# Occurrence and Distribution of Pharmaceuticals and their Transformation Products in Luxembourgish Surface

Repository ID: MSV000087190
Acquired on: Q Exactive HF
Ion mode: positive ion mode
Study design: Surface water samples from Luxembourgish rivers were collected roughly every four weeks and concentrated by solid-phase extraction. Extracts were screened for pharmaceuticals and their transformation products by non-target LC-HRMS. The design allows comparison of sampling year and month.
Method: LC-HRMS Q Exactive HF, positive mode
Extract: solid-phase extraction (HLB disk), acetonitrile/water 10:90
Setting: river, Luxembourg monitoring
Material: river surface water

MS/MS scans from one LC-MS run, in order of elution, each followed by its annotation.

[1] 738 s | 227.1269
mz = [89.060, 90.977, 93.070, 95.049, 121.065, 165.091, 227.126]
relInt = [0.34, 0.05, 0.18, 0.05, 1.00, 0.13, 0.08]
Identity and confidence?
Tentative composition C12H19O4+. Estimated probability 0.82.
Peaks:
  m/z 227.126 precursor
  m/z 165.091 C10H13O2+ (loss of C2H6O2)
  m/z 121.065 C8H9O+
  m/z 95.049 C6H7O+
  m/z 93.070 C7H9+
  m/z 89.060 C4H9O2+

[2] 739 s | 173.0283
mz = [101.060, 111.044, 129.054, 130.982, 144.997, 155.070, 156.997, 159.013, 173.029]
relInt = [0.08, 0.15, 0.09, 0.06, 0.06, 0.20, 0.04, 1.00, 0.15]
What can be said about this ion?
No annotation.

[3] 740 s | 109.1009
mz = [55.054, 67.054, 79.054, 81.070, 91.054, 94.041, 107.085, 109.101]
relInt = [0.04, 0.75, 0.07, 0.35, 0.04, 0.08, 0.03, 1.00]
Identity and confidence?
Composition C8H13+; not identified further. Estimated probability 1.00.
Peaks:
  m/z 109.101 precursor
  m/z 81.070 C6H9+ (loss of C2H4)
  m/z 79.054 C6H7+ (loss of C2H6)
  m/z 67.054 C5H7+ (loss of C3H6)
  m/z 55.054 C4H7+ (loss of C4H6)

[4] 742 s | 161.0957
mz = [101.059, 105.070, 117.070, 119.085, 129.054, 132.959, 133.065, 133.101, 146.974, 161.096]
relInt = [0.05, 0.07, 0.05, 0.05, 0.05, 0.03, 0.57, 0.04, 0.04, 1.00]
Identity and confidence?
Composition C11H13O+; not identified further. Estimated probability 1.00.
Peaks:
  m/z 161.096 precursor
  m/z 133.101 C10H13+ (loss of CO)
  m/z 133.065 C9H9O+ (loss of C2H4)
  m/z 119.085 C9H11+ (loss of C2H2O)
  m/z 117.070 C9H9+ (loss of C2H4O)
  m/z 105.070 C8H9+ (loss of C3H4O)

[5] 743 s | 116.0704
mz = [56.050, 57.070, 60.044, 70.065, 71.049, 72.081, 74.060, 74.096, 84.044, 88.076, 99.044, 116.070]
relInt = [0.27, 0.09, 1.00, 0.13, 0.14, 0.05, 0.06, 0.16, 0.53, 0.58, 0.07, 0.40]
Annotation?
Composition C5H10NO2+; not identified further. Estimated probability 1.00.
Peaks:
  m/z 116.070 precursor
  m/z 99.044 C5H7O2+ (loss of NH3)
  m/z 88.076 C4H10NO+ (loss of CO)
  m/z 84.044 C4H6NO+ (loss of CH4O)
  m/z 74.060 C3H8NO+ (loss of C2H2O)
  m/z 72.081 C4H10N+ (loss of CO2)
  m/z 71.049 C4H7O+ (loss of CH3NO)
  m/z 70.065 C4H8N+ (loss of CH2O2)
  m/z 60.044 C2H6NO+ (loss of C3H4O)
  m/z 57.070 C4H9+ (loss of CHNO2)
  m/z 56.050 C3H6N+ (loss of C2H4O2)

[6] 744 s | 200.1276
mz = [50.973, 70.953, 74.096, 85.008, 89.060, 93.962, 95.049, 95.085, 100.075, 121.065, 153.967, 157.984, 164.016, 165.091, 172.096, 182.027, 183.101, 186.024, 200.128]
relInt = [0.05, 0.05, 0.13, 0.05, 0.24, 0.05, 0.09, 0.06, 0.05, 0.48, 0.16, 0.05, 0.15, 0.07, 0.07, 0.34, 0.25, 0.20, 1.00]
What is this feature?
Composition C10H18NO3+; not identified further. Likely class: Phenol ethers. Estimated probability 0.99.
Peaks:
  m/z 200.128 precursor
  m/z 183.101 C10H15O3+ (loss of NH3)
  m/z 172.096 C8H14NO3+ (loss of C2H4)
  m/z 165.091 C10H13O2+ (loss of H2O + NH3)
  m/z 121.065 C8H9O+ (loss of C2H9NO2)
  m/z 95.085 C7H11+
  m/z 95.049 C6H7O+
  m/z 89.060 C4H9O2+

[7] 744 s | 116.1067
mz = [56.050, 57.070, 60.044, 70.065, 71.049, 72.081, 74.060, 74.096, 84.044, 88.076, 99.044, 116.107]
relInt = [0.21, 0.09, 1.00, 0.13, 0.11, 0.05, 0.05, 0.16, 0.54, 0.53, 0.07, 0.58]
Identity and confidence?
Composition C6H14NO+; not identified further. Estimated probability 1.00.
Peaks:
  m/z 116.107 precursor
  m/z 88.076 C4H10NO+ (loss of C2H4)
  m/z 74.096 C4H12N+ (loss of C2H2O)
  m/z 74.060 C3H8NO+ (loss of C3H6)
  m/z 72.081 C4H10N+ (loss of C2H4O)
  m/z 71.049 C4H7O+ (loss of C2H7N)
  m/z 70.065 C4H8N+ (loss of C2H6O)
  m/z 60.044 C2H6NO+ (loss of C4H8)
  m/z 57.070 C4H9+ (loss of C2H5NO)
  m/z 56.050 C3H6N+ (loss of C3H8O)

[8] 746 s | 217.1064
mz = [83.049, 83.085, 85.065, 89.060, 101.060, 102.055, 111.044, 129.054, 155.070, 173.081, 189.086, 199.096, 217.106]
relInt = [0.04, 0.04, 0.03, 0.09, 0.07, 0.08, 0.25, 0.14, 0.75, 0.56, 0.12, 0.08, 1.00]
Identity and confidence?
Composition C10H17O5+; not identified further. Estimated probability 0.99.
Peaks:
  m/z 217.106 precursor
  m/z 199.096 C10H15O4+ (loss of H2O)
  m/z 173.081 C8H13O4+ (loss of C2H4O)
  m/z 155.070 C8H11O3+ (loss of C2H6O2)
  m/z 129.054 C6H9O3+ (loss of C4H8O2)
  m/z 111.044 C6H7O2+
  m/z 101.060 C5H9O2+
  m/z 89.060 C4H9O2+
  m/z 85.065 C5H9O+
  m/z 83.085 C6H11+
  m/z 83.049 C5H7O+

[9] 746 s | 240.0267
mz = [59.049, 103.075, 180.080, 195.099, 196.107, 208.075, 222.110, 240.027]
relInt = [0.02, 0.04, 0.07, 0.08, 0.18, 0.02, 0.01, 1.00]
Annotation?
No annotation.

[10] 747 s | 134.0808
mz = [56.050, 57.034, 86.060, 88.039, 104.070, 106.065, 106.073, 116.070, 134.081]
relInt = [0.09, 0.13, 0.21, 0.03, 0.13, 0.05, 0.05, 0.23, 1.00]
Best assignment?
Not annotated.

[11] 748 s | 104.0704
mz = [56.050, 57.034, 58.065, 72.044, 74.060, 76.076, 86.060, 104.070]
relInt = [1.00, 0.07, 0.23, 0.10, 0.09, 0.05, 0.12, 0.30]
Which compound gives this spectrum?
Composition C4H10NO2+; not identified further. Estimated probability 1.00.
Peaks:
  m/z 104.070 precursor
  m/z 86.060 C4H8NO+ (loss of H2O)
  m/z 76.076 C3H10NO+ (loss of CO)
  m/z 74.060 C3H8NO+ (loss of CH2O)
  m/z 72.044 C3H6NO+ (loss of CH4O)
  m/z 58.065 C3H8N+ (loss of CH2O2)
  m/z 57.034 C3H5O+ (loss of CH5NO)
  m/z 56.050 C3H6N+ (loss of CH4O2)

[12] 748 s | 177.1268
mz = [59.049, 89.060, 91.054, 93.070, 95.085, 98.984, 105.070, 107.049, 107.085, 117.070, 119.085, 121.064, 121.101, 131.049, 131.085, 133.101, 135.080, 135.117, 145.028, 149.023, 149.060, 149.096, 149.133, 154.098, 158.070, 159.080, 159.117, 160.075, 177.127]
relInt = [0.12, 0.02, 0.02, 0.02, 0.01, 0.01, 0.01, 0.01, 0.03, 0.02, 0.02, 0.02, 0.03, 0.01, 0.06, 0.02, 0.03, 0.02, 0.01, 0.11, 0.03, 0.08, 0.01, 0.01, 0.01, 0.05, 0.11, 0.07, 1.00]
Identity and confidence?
Composition C12H17O+; not identified further. Estimated probability 1.00.
Peaks:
  m/z 177.127 precursor
  m/z 159.117 C12H15+ (loss of H2O)
  m/z 149.133 C11H17+ (loss of CO)
  m/z 149.096 C10H13O+ (loss of C2H4)
  m/z 135.117 C10H15+ (loss of C2H2O)
  m/z 135.080 C9H11O+ (loss of C3H6)
  m/z 133.101 C10H13+ (loss of C2H4O)
  m/z 131.085 C10H11+ (loss of C2H6O)
  m/z 121.101 C9H13+ (loss of C3H4O)
  m/z 121.064 C8H9O+ (loss of C4H8)
  m/z 119.085 C9H11+ (loss of C3H6O)
  m/z 117.070 C9H9+ (loss of C3H8O)
  m/z 107.085 C8H11+ (loss of C4H6O)
  m/z 107.049 C7H7O+ (loss of C5H10)
  m/z 105.070 C8H9+ (loss of C4H8O)
  m/z 95.085 C7H11+ (loss of C5H6O)
  m/z 93.070 C7H9+ (loss of C5H8O)
  m/z 91.054 C7H7+ (loss of C5H10O)
  m/z 59.049 C3H7O+

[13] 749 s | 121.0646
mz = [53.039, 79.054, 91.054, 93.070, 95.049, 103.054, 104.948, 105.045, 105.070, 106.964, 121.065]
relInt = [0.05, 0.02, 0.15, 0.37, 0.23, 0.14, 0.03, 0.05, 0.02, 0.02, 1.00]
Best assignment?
Composition C8H9O+; not identified further. Estimated probability 1.00.
Peaks:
  m/z 121.065 precursor
  m/z 103.054 C8H7+ (loss of H2O)
  m/z 95.049 C6H7O+ (loss of C2H2)
  m/z 93.070 C7H9+ (loss of CO)
  m/z 91.054 C7H7+ (loss of CH2O)
  m/z 79.054 C6H7+ (loss of C2H2O)
  m/z 53.039 C4H5+ (loss of C4H4O)

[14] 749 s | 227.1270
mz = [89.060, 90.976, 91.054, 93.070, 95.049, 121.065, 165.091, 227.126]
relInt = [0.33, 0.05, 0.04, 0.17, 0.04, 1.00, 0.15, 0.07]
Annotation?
Tentative composition C12H19O4+. Estimated probability 0.82.
Peaks:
  m/z 227.126 precursor
  m/z 165.091 C10H13O2+ (loss of C2H6O2)
  m/z 121.065 C8H9O+
  m/z 95.049 C6H7O+
  m/z 93.070 C7H9+
  m/z 91.054 C7H7+
  m/z 89.060 C4H9O2+

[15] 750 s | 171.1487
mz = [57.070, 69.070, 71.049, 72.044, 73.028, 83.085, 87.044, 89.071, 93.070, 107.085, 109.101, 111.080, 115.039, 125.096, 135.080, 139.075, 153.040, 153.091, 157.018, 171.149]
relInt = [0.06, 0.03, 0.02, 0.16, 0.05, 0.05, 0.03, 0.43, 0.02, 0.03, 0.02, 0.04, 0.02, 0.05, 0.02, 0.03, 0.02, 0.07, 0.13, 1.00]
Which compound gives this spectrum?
Ion C9H19N2O+, likely [M+H]+ of C9H18N2O; structure open. Estimated probability 0.96.
Structure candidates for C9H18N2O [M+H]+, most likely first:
  3-Cyclohexyl-1,1-dimethylurea, CN(C)C(=O)NC1CCCCC1 0.22
  something else 0.78
Peaks:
  m/z 171.149 precursor
  m/z 125.096 C8H13O+ (loss of CH6N2)
  m/z 111.080 C7H11O+ (loss of C2H8N2)
  m/z 109.101 C8H13+ (loss of CH6N2O)
  m/z 107.085 C8H11+ (loss of CH8N2O)
  m/z 93.070 C7H9+ (loss of C2H10N2O)
  m/z 89.071 C3H9N2O+ (loss of C6H10)
  m/z 83.085 C6H11+ (loss of C3H8N2O)
  m/z 72.044 C3H6NO+ (loss of C6H13N)
  m/z 71.049 C4H7O+
  m/z 69.070 C5H9+
  m/z 57.070 C4H9+

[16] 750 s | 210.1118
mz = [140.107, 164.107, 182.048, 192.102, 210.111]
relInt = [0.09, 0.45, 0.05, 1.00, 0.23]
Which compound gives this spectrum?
Ion C11H16NO3+, likely [M+H]+ of C11H15NO3; structure open. Estimated probability 0.93.
Structure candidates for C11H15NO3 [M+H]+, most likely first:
  C=CC1C(O)OC=C2C(=O)N(C)CCC21 0.12
  1-methyl-2-oxo-1-azaspiro[4.5]dec-6-ene-9-carboxylic acid, CN1C(=O)CCC12C=CCC(C(=O)O)C2 0.05
  something else 0.83
Peaks:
  m/z 210.111 precursor
  m/z 192.102 C11H14NO2+ (loss of H2O)
  m/z 164.107 C10H14NO+ (loss of CH2O2)
  m/z 140.107 C8H14NO+ (loss of C3H2O2)

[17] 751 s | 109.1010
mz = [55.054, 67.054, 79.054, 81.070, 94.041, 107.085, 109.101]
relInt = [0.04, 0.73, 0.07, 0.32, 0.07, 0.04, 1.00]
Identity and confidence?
Composition C8H13+; not identified further. Estimated probability 1.00.
Peaks:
  m/z 109.101 precursor
  m/z 81.070 C6H9+ (loss of C2H4)
  m/z 79.054 C6H7+ (loss of C2H6)
  m/z 67.054 C5H7+ (loss of C3H6)
  m/z 55.054 C4H7+ (loss of C4H6)

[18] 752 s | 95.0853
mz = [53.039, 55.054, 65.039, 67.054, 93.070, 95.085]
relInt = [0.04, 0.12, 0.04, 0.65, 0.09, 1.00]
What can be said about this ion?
Composition C7H11+; not identified further. May be an in-source fragment. Estimated probability 1.00.
Peaks:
  m/z 95.085 precursor
  m/z 67.054 C5H7+ (loss of C2H4)
  m/z 65.039 C5H5+ (loss of C2H6)
  m/z 55.054 C4H7+ (loss of C3H4)
  m/z 53.039 C4H5+ (loss of C3H6)
